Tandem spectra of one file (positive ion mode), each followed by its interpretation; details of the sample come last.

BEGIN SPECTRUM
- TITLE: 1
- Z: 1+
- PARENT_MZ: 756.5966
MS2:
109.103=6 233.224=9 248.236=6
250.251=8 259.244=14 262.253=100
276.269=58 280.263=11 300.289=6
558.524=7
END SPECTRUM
C43H82NO9+; most likely C43H81NO9 as [M+H]+. No structure assigned. Likely class: Sphingolipids. RT = 1130 s.
Peak formulas, by exact mass: 248.236 C17H30N+ | 250.251 C17H32N+ | 262.253 C18H32N+ | 280.263 C18H34NO+ | 300.289 C18H38NO2+ | 558.524 C37H68NO2+

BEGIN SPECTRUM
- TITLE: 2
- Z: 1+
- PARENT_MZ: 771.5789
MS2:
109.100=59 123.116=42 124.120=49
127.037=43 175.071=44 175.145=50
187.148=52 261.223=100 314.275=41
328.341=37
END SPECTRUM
No annotation. RT = 1081 s

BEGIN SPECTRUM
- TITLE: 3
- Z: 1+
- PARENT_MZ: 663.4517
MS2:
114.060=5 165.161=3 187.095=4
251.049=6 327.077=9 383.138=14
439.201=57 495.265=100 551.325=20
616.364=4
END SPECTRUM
Unassigned. RT = 1372 s

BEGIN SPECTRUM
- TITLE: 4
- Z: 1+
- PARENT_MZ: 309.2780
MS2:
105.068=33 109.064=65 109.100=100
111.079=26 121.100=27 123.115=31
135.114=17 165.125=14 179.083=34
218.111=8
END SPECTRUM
The ion is C20H37O2+. RT = 936 s.
Peak formulas, by exact mass: 109.064 C7H9O+ | 109.100 C8H13+ | 111.079 C7H11O+ | 123.115 C9H15+

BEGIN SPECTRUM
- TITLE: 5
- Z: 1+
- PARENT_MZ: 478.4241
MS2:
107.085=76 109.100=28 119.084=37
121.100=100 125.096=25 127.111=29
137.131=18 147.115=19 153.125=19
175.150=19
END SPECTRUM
The ion is C30H56NO3+. RT = 983 s.
Peak formulas, by exact mass: 107.085 C8H11+ | 109.100 C8H13+ | 119.084 C9H11+ | 125.096 C8H13O+ | 127.111 C8H15O+ | 137.131 C10H17+

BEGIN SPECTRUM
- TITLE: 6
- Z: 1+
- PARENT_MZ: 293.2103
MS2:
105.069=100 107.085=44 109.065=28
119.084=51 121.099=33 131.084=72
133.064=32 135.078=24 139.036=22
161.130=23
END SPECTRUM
The ion is C18H29O3+. RT = 939 s.
Peak formulas, by exact mass: 105.069 C8H9+ | 107.085 C8H11+ | 109.065 C7H9O+ | 131.084 C10H11+ | 133.064 C9H9O+

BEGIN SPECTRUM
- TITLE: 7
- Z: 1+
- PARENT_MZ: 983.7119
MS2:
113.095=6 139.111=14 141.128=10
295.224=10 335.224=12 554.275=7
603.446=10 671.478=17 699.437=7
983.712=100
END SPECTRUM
No annotation. RT = 1202 s

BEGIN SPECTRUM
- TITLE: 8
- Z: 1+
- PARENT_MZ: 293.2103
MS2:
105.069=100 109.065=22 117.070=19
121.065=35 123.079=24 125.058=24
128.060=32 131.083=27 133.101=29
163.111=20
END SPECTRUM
The ion is C18H29O3+. RT = 974 s.
Peak formulas, by exact mass: 105.069 C8H9+ | 109.065 C7H9O+ | 123.079 C8H11O+ | 163.111 C11H15O+

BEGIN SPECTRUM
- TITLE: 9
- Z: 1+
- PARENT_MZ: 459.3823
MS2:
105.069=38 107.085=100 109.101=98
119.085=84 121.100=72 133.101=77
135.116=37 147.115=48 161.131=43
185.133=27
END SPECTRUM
The ion is C30H51O3+. Likely class: Prenol lipids. RT = 953 s.
Peak formulas, by exact mass: 105.069 C8H9+ | 107.085 C8H11+ | 109.101 C8H13+ | 119.085 C9H11+ | 135.116 C10H15+ | 161.131 C12H17+

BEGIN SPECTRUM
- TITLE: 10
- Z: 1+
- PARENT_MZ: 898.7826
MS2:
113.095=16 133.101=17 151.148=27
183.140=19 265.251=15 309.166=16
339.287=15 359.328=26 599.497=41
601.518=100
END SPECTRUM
Lipid: TG 54:5 (C57H100O6, [M+NH4]+). Only the total of carbons and double bonds is known. RT = 1192 s.
Peak formulas, by exact mass: 113.095 C7H13O+ | 151.148 C11H19+ | 265.251 C18H33O+ | 339.287 C21H39O3+ | 359.328 C25H43O+ | 601.518 C39H69O4+

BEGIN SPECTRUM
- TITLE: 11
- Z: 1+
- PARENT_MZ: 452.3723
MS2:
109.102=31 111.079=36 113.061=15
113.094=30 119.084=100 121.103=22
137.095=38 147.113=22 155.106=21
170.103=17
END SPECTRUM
The ion is C27H50NO4+. RT = 965 s.
Peak formulas, by exact mass: 111.079 C7H11O+ | 119.084 C9H11+ | 137.095 C9H13O+ | 155.106 C9H15O2+

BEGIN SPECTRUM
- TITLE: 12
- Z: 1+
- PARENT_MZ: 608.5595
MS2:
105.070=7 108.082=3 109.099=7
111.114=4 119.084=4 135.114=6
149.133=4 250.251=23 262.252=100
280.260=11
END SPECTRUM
C38H74NO4+; most likely C38H73NO4 as [M+H]+. No structure assigned. Likely class: Fatty Acyls. RT = 1169 s.
Peak formulas, by exact mass: 105.070 C8H9+ | 250.251 C17H32N+ | 262.252 C18H32N+

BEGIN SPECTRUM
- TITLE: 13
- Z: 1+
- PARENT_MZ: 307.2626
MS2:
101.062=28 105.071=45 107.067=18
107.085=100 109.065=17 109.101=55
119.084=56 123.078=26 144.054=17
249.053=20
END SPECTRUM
The ion is C20H35O2+. RT = 949 s.
Ranked candidates for C20H34O2 [M+H]+: CC1=CC(O)CC(C)(O)C=CC(C(C)C)CCC(C)=CCC1, p=0.11 | Plaunotol, CC(C)=CCCC(C)=CCCC(=CCCC(C)=CCO)CO, p=0.08 | other, p=0.81
Peak formulas, by exact mass: 107.085 C8H11+ | 109.065 C7H9O+ | 109.101 C8H13+ | 119.084 C9H11+

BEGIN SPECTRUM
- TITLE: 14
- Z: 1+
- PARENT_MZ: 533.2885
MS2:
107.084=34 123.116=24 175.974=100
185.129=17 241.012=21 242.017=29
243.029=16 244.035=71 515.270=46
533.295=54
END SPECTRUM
Unassigned. RT = 1058 s

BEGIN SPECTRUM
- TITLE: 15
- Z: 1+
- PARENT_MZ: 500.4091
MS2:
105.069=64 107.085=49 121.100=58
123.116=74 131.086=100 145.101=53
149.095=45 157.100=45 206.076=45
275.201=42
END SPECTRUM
The ion is C32H54NO3+. RT = 907 s.
Peak formulas, by exact mass: 105.069 C8H9+ | 107.085 C8H11+ | 123.116 C9H15+ | 131.086 C10H11+ | 145.101 C11H13+ | 149.095 C10H13O+ | 157.100 C12H13+

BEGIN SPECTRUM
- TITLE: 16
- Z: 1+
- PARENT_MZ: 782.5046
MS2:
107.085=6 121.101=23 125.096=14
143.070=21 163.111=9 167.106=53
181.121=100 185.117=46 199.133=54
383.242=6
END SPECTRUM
[M+NH4]+, C42H68O12, CCC1CC2CCC(O2)C(C)C(=O)OC(C)CC2CCC(O2)C(C)C(=O)OC(CC)CC2CCC(O2)C(C)C(=O)OC(C)CC2CCC(O2)C(C)C(=O)O1, Dinactin [level 2]. RT = 964 s.
Peak formulas, by exact mass: 125.096 C8H13O+ | 143.070 C7H11O3+ | 163.111 C11H15O+ | 167.106 C10H15O2+ | 181.121 C11H17O2+ | 185.117 C10H17O3+ | 383.242 C21H35O6+

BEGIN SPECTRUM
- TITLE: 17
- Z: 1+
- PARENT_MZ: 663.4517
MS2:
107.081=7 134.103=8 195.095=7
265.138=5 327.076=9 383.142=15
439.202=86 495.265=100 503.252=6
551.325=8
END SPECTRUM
No annotation. RT = 1312 s

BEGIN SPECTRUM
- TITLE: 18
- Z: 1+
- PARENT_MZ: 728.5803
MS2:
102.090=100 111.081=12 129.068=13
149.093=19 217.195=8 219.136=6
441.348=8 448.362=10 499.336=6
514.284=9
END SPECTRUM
Not annotated. RT = 1100 s

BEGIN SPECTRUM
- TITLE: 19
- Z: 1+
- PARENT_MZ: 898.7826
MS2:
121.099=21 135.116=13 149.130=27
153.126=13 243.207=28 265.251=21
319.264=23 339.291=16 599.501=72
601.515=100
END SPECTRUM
triacylglycerol; TG 54:5; C57H100O6; [M+NH4]+. RT = 1401 s.
Peak formulas, by exact mass: 135.116 C10H15+ | 153.126 C10H17O+ | 265.251 C18H33O+ | 339.291 C24H37N+• | 599.501 C39H67O4+ | 601.515 C39H69O4+

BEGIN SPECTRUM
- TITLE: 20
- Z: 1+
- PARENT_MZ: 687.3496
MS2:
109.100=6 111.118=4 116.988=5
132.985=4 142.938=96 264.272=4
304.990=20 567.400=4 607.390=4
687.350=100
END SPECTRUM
No annotation. RT = 1453 s

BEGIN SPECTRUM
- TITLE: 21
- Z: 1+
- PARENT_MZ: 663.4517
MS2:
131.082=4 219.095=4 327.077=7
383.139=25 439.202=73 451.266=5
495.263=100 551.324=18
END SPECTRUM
Not annotated. RT = 1414 s

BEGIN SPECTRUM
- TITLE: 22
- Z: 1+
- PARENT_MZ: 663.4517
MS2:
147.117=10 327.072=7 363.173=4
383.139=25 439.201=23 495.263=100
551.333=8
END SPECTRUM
No annotation. RT = 1280 s

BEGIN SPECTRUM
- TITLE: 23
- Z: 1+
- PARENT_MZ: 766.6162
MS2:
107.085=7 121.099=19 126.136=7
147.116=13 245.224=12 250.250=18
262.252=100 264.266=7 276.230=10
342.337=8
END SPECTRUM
Lipid HexCer 39:3;O2 (C45H83NO8, [M+H]+); chains and positions are not fixed. RT = 1218 s.
Peak formulas, by exact mass: 107.085 C8H11+ | 147.116 C11H15+ | 245.224 C18H29+ | 262.252 C18H32N+ | 264.266 C18H34N+ | 276.230 C18H30NO+

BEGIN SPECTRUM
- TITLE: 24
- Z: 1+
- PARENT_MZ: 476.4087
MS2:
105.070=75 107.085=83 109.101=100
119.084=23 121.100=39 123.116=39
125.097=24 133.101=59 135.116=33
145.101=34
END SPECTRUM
C30H54NO3+; most likely C30H50O3 as [M+NH4]+. No structure assigned. RT = 929 s.
Peak formulas, by exact mass: 105.070 C8H9+ | 107.085 C8H11+ | 109.101 C8H13+ | 119.084 C9H11+ | 123.116 C9H15+ | 135.116 C10H15+ | 145.101 C11H13+

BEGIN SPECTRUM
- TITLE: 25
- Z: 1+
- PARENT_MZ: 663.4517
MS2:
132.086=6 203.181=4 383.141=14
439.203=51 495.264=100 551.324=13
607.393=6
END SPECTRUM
No annotation. RT = 1467 s

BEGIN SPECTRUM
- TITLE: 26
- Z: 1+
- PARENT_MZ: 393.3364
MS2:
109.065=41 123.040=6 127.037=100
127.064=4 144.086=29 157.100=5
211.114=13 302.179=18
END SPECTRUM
No confident match or formula. RT = 1024 s

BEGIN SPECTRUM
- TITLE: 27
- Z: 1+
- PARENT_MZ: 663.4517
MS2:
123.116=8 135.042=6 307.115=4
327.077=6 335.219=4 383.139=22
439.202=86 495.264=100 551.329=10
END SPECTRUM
No confident match or formula. RT = 1464 s

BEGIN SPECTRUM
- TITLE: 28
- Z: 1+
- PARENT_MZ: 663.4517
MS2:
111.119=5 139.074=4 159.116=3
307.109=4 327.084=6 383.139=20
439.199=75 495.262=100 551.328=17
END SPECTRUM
Unknown. RT = 1341 s

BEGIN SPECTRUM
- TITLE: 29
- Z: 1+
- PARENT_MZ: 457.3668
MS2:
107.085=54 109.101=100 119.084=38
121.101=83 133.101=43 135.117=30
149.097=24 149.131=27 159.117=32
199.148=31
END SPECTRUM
C30H49O3+; most likely C30H48O3 as [M+H]+. No structure assigned. RT = 947 s.
Ranked candidates for C30H48O3 [M+H]+: Katonic acid, CC1(C(=O)O)CCC2(C)CCC3(C)C(=CCC4C5(C)CCC(O)C(C)(C)C5CCC43C)C2C1, p=0.12 | Oleanolic acid, CC1(C)CCC2(C(=O)O)CCC3(C)C(=CCC4C5(C)CCC(O)C(C)(C)C5CCC43C)C2C1, p=0.03 | Ursolic acid, CC1CCC2(C(=O)O)CCC3(C)C(=CCC4C5(C)CCC(O)C(C)(C)C5CCC43C)C2C1C, p=0.03 | other, p=0.82
Peak formulas, by exact mass: 107.085 C8H11+ | 109.101 C8H13+ | 119.084 C9H11+ | 135.117 C10H15+ | 149.131 C11H17+ | 159.117 C12H15+ | 199.148 C15H19+

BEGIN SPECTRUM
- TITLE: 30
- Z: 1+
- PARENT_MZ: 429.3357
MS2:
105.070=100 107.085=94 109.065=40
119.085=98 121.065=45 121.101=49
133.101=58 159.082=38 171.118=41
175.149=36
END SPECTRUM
The ion is C28H45O3+. RT = 967 s.
Peak formulas, by exact mass: 105.070 C8H9+ | 107.085 C8H11+ | 109.065 C7H9O+ | 119.085 C9H11+ | 121.065 C8H9O+

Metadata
Organism or sample type: Oldenlandia diffusa
Instrument: 6545 Q-TOF LC/MS
Preparation in this study: 50% ethanol extract; LC-Q-TOF (Agilent 6545), positive ion mode, data-dependent acquisition.
Extract: 50% ethanol
Material: herbal medicine (traditional Chinese medicine) extract
Data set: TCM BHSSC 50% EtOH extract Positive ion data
